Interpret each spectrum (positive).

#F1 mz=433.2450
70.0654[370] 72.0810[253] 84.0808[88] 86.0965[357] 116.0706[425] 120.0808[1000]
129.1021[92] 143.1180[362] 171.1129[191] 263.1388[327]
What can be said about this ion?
Main product ions: 143.1180 C7H15N2O+, 120.0808 C8H10N+, 116.0706 C5H10NO2+, 70.0654 C4H8N+. Ion C22H33N4O5+, likely [M+H]+ of C22H32N4O5; structure open. Estimated probability 0.98. tR 124 s.
Structure candidates for C22H32N4O5 [M+H]+, most likely first: 0.07 CCC(C)C(NC(=O)CN)C(=O)NC(Cc1ccccc1)C(=O)N1CCCC1C(=O)O (in silico) | 0.05 CC(C)CC(NC(=O)CN)C(=O)NC(Cc1ccccc1)C(=O)N1CCCC1C(=O)O (in silico) | 0.88 something else

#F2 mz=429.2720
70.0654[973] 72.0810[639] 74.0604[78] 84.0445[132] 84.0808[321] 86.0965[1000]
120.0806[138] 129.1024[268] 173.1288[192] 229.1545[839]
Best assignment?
Ion C20H37N4O6+, likely [M+H]+ of C20H36N4O6; structure open. Estimated probability 0.97. tR 112 s.
Structure candidates for C20H36N4O6 [M+H]+, most likely first: 0.09 CCC(C)C(NC(=O)C1CCCN1C(=O)C(NC(=O)C(N)C(C)O)C(C)C)C(=O)O (in silico) | 0.03 CC(C)CC(NC(=O)C1CCCN1C(=O)C(NC(=O)C(N)C(C)O)C(C)C)C(=O)O (in silico) | 0.88 something else

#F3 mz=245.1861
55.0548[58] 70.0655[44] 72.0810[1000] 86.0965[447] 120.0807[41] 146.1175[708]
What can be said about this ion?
Fragment formulas: 146.1175 C7H16NO2+, 86.0965 C5H12N+, 72.0810 C4H10N+, 55.0548 C4H7+. Ion C12H25N2O3+, likely [M+H]+ of C12H24N2O3; structure open. Likely class: Carboxylic acids and derivatives. Estimated probability 1.00. tR 119 s.

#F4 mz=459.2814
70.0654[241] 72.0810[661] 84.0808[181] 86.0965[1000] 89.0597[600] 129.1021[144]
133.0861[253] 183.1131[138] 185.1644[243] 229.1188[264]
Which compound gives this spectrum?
The ion is C21H39N4O7+. Estimated probability 1.00. tR 118 s.

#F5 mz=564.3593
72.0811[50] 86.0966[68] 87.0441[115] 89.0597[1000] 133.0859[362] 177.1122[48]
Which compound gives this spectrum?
Fragment formulas: 177.1122 C8H17O4+, 133.0859 C6H13O3+, 89.0597 C4H9O2+, 87.0441 C4H7O2+. The ion is C24H54NO13+. Estimated probability 1.00. tR 126 s.

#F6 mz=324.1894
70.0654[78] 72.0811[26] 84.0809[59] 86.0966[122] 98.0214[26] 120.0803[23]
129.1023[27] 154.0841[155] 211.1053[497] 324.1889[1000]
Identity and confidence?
Main product ions: 211.1053 C8H16N2NaO3+, 154.0841 C6H13NNaO2+, 129.1023 C6H13N2O+, 86.0966 C5H12N+, 84.0809 C5H10N+, 70.0654 C4H8N+. Ion C14H27N3NaO4+, likely [M+Na]+ of C14H27N3O4; structure open. Estimated probability 0.97. tR 116 s.

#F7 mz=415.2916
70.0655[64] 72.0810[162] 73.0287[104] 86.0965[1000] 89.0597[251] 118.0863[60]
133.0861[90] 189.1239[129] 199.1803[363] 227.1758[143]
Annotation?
Best ion formula, uncertain: C20H39N4O5+. Estimated probability 0.51. tR 120 s.

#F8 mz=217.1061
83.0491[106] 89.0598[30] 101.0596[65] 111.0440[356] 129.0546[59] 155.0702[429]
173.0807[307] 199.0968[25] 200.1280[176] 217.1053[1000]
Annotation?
Not annotated. tR 124 s.

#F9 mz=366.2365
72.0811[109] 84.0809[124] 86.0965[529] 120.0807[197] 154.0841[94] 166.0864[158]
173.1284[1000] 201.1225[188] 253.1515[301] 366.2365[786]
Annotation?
Main product ions: 253.1515 C11H22N2NaO3+, 201.1225 C9H17N2O3+, 173.1284 C8H17N2O2+, 166.0864 C9H12NO2+, 120.0807 C8H10N+, 86.0965 C5H12N+. Ion C17H33N3NaO4+, likely [M+Na]+ of C17H33N3O4; structure open. Estimated probability 0.95. tR 125 s.

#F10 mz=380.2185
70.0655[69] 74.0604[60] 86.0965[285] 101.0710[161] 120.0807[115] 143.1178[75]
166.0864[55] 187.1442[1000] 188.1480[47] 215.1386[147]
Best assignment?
Ion C19H30N3O5+, likely [M+H]+ of C19H29N3O5; structure open. Estimated probability 1.00. tR 128 s.
Structure candidates for C19H29N3O5 [M+H]+, most likely first: 0.44 Thr-Ile-Phe, CCC(C)C(NC(=O)C(N)C(C)O)C(=O)NC(Cc1ccccc1)C(=O)O | 0.07 Thr-Leu-Phe, CC(C)CC(NC(=O)C(N)C(C)O)C(=O)NC(Cc1ccccc1)C(=O)O | 0.49 something else

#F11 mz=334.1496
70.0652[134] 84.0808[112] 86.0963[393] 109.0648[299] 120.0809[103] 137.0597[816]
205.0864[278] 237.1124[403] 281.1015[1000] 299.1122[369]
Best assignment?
The ion is C14H24NO8+. Estimated probability 0.98. tR 121 s.

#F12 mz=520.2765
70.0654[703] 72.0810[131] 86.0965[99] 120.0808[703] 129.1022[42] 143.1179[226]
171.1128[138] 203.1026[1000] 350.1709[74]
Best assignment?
Assigned ions: 203.1026 C8H15N2O4+, 70.0654 C4H8N+. Ion C25H38N5O7+, likely [M+H]+ of C25H37N5O7; structure open. Likely class: Polypeptides. Estimated probability 1.00. tR 114 s.
Structure candidates for C25H37N5O7 [M+H]+, most likely first: 0.14 CC(N)C(=O)NC(C(=O)NC(Cc1ccccc1)C(=O)N1CCCC1C(=O)NC(CO)C(=O)O)C(C)C (in silico) | 0.86 something else

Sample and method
Source given for the study: environmental samples
Instrument: Q Exactive
Preparation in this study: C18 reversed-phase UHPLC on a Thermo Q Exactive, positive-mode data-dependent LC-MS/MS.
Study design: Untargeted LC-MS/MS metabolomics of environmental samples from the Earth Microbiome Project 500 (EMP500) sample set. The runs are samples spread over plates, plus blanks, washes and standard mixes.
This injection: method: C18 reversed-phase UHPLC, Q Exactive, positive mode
Data set: EMP 500 Metabolomics
Tags: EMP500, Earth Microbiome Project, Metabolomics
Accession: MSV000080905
